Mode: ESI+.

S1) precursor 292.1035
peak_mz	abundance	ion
68.050	103	C4H6N+
84.045	281	C4H6NO+
96.045	107	C5H6NO+
98.061	202	C5H8NO+
126.055	1000	C6H8NO2+
168.066	837	C8H10NO3+
214.071	254	C9H12NO5+ (C2H6O3 lost)
256.082	750	C11H14NO6+ (2 H2O lost)
274.093	303	C11H16NO7+ (H2O lost)
292.104	438	C11H18NO8+ precursor
Interpretation: The ion is C11H18NO8+. Estimated probability 0.99. RT 7.1 min.

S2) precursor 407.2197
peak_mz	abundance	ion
55.019	21	C3H3O+
55.055	26	C4H7+
60.082	48	C3H10N+
84.081	18	C5H10N+
85.029	423	C4H5O2+
125.096	51	C8H13O+
130.087	27	C6H12NO2+
144.102	48	C7H14NO2+
227.128	192	C12H19O4+
407.222	1000	C18H35N2O6S+ precursor
Interpretation: Likely formula C18H34N2O6S ([M+H]+, ion C18H35N2O6S+). Estimated probability 0.92. RT 6.9 min.
Ranked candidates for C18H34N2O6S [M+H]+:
  19% CCCCCC(CC(=O)OC(CC(=O)[O-])C[N+](C)(C)C)SCC(N)C(=O)O (in silico)
  81% none of these

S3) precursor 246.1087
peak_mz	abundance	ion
114.067	1000	C4H8N3O+
246.109	220	C9H16N3O5+ precursor
Interpretation: Likely formula C9H15N3O5 ([M+H]+, ion C9H16N3O5+). Estimated probability 0.87. RT 7.4 min.

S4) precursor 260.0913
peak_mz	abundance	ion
84.045	90	C4H6NO+
91.055	132	C7H7+
95.050	372	C6H7O+
96.045	1000	C5H6NO+
119.049	194	C8H7O+
123.044	298	C7H7O2+
147.044	132	C9H7O2+
165.055	457	C9H9O3+ (C5H5NO lost)
242.151	129
260.092	776	C14H14NO4+ precursor
Interpretation: Likely formula C14H14NO4 ([M]+, ion C14H14NO4+). Estimated probability 0.90. RT 6.4 min.
Ranked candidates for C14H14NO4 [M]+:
  22% O=C(O)C(Cc1ccc(O)cc1)[n+]1cccc(O)c1 (in silico)
  78% none of these

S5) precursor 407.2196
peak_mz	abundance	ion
55.019	20	C3H3O+
55.055	26	C4H7+
60.082	49	C3H10N+
85.029	424	C4H5O2+
125.096	56	C8H13O+
130.086	31	C6H12NO2+
143.107	22	C8H15O2+
144.102	46	C7H14NO2+
227.128	187	C12H19O4+
407.221	1000	C18H35N2O6S+ precursor
Interpretation: Likely formula C18H34N2O6S ([M+H]+, ion C18H35N2O6S+). Estimated probability 0.92. RT 7.1 min.
Ranked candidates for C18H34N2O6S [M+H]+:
  19% CCCCCC(CC(=O)OC(CC(=O)[O-])C[N+](C)(C)C)SCC(N)C(=O)O (in silico)
  81% none of these

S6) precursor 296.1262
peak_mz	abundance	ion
56.050	187	C3H6N+
61.012	142	C2H5S+
104.053	174	C4H10NS+
120.081	127	C8H10N+
129.066	189	C5H9N2O2+
133.032	156	C5H9O2S+
147.077	294	C5H11N2O3+
150.059	1000	C5H12NO2S+
166.087	76	C9H12NO2+
188.092	82	C8H14NO4+
Interpretation: Level 4: C10H22N3O5S+. RT 8.3 min.

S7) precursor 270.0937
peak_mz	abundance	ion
78.878	7
78.904	6
154.064	5
180.063	77	C7H11NNaO3+ (C3H6O3 lost)
185.042	7	C6H10NaO5+ (C4H7NO lost)
210.074	6	C8H13NNaO4+ (C2H4O2 lost)
234.074	15
252.086	9	C10H15NNaO5+ (H2O lost)
252.123	7
270.095	1000	C10H17NNaO6+ precursor
Interpretation: Likely formula C10H17NO6 ([M+Na]+, ion C10H17NNaO6+). Estimated probability 0.91. RT 6.1 min.

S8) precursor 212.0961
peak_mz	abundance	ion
58.066	49	C3H8N+
59.050	7	C3H7O+
70.066	20	C4H8N+
72.082	32	C4H10N+
90.092	22	C4H12NO+
123.012	26	C3H7O3S+ (C4H11NO lost)
168.068	7
184.108	15
194.080	11
212.095	1000	C7H18NO4S+ precursor
Interpretation: The ion is C7H18NO4S+. Estimated probability 1.00. RT 7.7 min.
Ranked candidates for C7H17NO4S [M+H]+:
  30% C[N+](C)(CCO)CCCS(=O)(=O)[O-]
  70% none of these

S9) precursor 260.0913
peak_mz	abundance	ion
91.055	101	C7H7+
95.050	330	C6H7O+
96.045	1000	C5H6NO+
119.050	187	C8H7O+
123.044	323	C7H7O2+
147.044	135	C9H7O2+
165.055	472	C9H9O3+ (C5H5NO lost)
242.150	131
243.135	88
260.092	832	C14H14NO4+ precursor
Interpretation: Likely formula C14H14NO4 ([M]+, ion C14H14NO4+). Estimated probability 0.90. RT 6.4 min.
Ranked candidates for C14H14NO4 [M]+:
  22% O=C(O)C(Cc1ccc(O)cc1)[n+]1cccc(O)c1 (in silico)
  78% none of these

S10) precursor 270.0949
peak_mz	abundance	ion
121.065	12	C8H9O+
180.063	74	C7H11NNaO3+ (C3H6O3 lost)
185.042	10	C6H10NaO5+ (C4H7NO lost)
210.074	6	C8H13NNaO4+ (C2H4O2 lost)
234.075	6
252.085	14	C10H15NNaO5+ (H2O lost)
252.123	10
270.095	1000	C10H17NNaO6+ precursor
Interpretation: Likely formula C10H17NO6 ([M+Na]+, ion C10H17NNaO6+). Estimated probability 0.92. RT 6.3 min.

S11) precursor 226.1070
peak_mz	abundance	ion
57.071	19	C4H9+
67.055	50	C5H7+
68.050	12	C4H6N+
85.066	72	C5H9O+
96.045	245	C5H6NO+
180.102	72	C10H14NO2+ (CH2O2 lost)
226.108	1000	C11H16NO4+ precursor
Interpretation: The ion is C11H16NO4+. Estimated probability 0.99. RT 8.0 min.
Ranked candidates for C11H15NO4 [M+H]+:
  11% O=C(O)C1CCCN1Cc1ccc(CO)o1
  89% none of these

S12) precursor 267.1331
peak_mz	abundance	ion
67.055	57	C5H7+
84.081	235	C5H10N+
96.045	92	C5H6NO+
121.065	108	C8H9O+
126.092	36	C7H12NO+
130.087	52	C6H12NO2+
138.091	41	C8H12NO+
172.097	36	C8H14NO3+ (C5H5NO lost)
250.107	36	C13H16NO4+ (NH3 lost)
267.135	1000	C13H19N2O4+ precursor
Interpretation: The ion is C13H19N2O4+. Likely class: Carboxylic acids and derivatives. Estimated probability 0.96. RT 7.6 min.
Ranked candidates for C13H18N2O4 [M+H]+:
  12% CC(=O)NC(CCCCn1ccc(=O)cc1)C(=O)O (in silico)
  3% CC(=O)NC(CCCC[n+]1cccc(O)c1)C(=O)[O-] (in silico)
  85% none of these

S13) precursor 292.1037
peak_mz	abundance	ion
68.050	96	C4H6N+
84.045	254	C4H6NO+
98.061	125	C5H8NO+
124.040	100	C6H6NO2+
126.055	1000	C6H8NO2+
168.066	782	C8H10NO3+
214.071	252	C9H12NO5+ (C2H6O3 lost)
256.081	661	C11H14NO6+ (2 H2O lost)
274.092	281	C11H16NO7+ (H2O lost)
292.103	419	C11H18NO8+ precursor
Interpretation: The ion is C11H18NO8+. Estimated probability 0.99. RT 7.0 min.

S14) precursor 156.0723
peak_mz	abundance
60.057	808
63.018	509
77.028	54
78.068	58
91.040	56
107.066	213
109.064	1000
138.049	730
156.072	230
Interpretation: Not annotated. RT 8.1 min.

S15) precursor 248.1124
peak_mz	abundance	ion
69.034	150	C4H5O+
70.066	130	C4H8N+
86.061	514	C4H8NO+
97.029	287	C5H5O2+
98.061	475	C5H8NO+
100.076	70	C5H10NO+
182.081	493	C9H12NO3+ (CH6O3 lost)
194.082	929	C10H12NO3+ (3 H2O lost)
212.092	746	C10H14NO4+ (2 H2O lost)
230.103	1000	C10H16NO5+ (H2O lost)
Interpretation: Likely formula C10H17NO6 ([M+H]+, ion C10H18NO6+). Estimated probability 0.90. RT 6.2 min.
Ranked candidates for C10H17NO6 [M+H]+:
  24% 1-[(2,3,4,5-tetrahydroxyoxan-2-yl)methyl]pyrrolidin-2-one, O=C1CCCN1CC1(O)OCC(O)C(O)C1O
  9% O=C1CCCN1CC1(O)OC(CO)C(O)C1O (in silico)
  67% none of these

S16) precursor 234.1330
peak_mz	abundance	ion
69.034	168	C4H5O+
86.061	1000	C4H8NO+
87.045	153	C4H7O2+ (piece *CCCC(=O)O)
104.071	329	C4H10NO2+ (piece *NCCCC(=O)O)
130.050	73	C5H8NO3+ (piece *C(=O)NCCCC(=O)O)
136.062	68
144.993	55
198.113	149	C10H16NO3+ (2 H2O lost)
216.123	162	C10H18NO4+ (H2O lost)
234.133	819	C10H20NO5+ precursor
Interpretation: Hopantenic acid, C10H19NO5, [M+H]+, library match (level 2). SMILES CC(C)(CO)C(O)C(=O)NCCCC(=O)O. Class: Organic acids and derivatives / Carboxylic acids and derivatives. RT 5.9 min.

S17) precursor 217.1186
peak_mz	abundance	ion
70.066	918	C4H8N+
112.076	1000	C6H10NO+
115.087	69	C5H11N2O+
130.050	73
157.097	184	C7H13N2O2+ (C2H4O2 lost)
175.108	243	C7H15N2O3+ (C2H2O lost)
199.108	116	C9H15N2O3+ (H2O lost)
217.119	89	C9H17N2O4+ precursor
Interpretation: [M+H]+, C9H16N2O4, CC(=O)NCCCC(NC(C)=O)C(=O)O, 2,5-Bis(acetylamino)pentanoic acid [level 2]. Class: Carboxylic acids and derivatives. RT 6.0 min.

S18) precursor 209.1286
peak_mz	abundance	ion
69.034	102	C4H5O+
72.082	176	C4H10N+
96.045	92	C5H6NO+
111.044	59	C6H7O2+ (C5H10N2 lost)
114.092	973	C6H12NO+ (C5H5NO lost)
129.055	70
209.128	1000	C11H17N2O2+ precursor
Interpretation: The ion is C11H17N2O2+. Estimated probability 0.99. RT 6.2 min.
Ranked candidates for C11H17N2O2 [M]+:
  11% CC(=O)NCCCC[n+]1cccc(O)c1 (in silico)
  89% none of these

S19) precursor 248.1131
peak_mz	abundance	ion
69.035	125	C4H5O+
70.066	144	C4H8N+
86.061	408	C4H8NO+
97.029	268	C5H5O2+
98.061	401	C5H8NO+
182.082	512	C9H12NO3+ (CH6O3 lost)
194.081	802	C10H12NO3+ (3 H2O lost)
212.092	661	C10H14NO4+ (2 H2O lost)
230.103	1000	C10H16NO5+ (H2O lost)
Interpretation: Likely formula C10H17NO6 ([M+H]+, ion C10H18NO6+). Estimated probability 0.91. RT 6.3 min.
Ranked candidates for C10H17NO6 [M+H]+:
  24% 1-[(2,3,4,5-tetrahydroxyoxan-2-yl)methyl]pyrrolidin-2-one, O=C1CCCN1CC1(O)OCC(O)C(O)C1O
  9% O=C1CCCN1CC1(O)OC(CO)C(O)C1O (in silico)
  67% none of these

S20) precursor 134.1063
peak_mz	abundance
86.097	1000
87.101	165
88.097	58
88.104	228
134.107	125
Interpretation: Unassigned. RT 7.5 min.

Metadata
Organism or sample type: Homo sapiens
MS platform: Thermo Q Exactive HF hybrid Orbitrap
Study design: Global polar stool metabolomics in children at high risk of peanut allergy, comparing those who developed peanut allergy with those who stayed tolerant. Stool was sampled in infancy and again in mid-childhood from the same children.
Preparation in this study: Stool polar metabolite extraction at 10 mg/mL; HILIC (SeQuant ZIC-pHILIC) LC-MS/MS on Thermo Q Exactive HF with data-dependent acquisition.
Clinical group: peanut allergic
Material: feces
Time: infancy
Sample metadata: chromatography: HILIC; SeQuant ZIC-pHILIC (150 x 2.1 mm,5um)
Data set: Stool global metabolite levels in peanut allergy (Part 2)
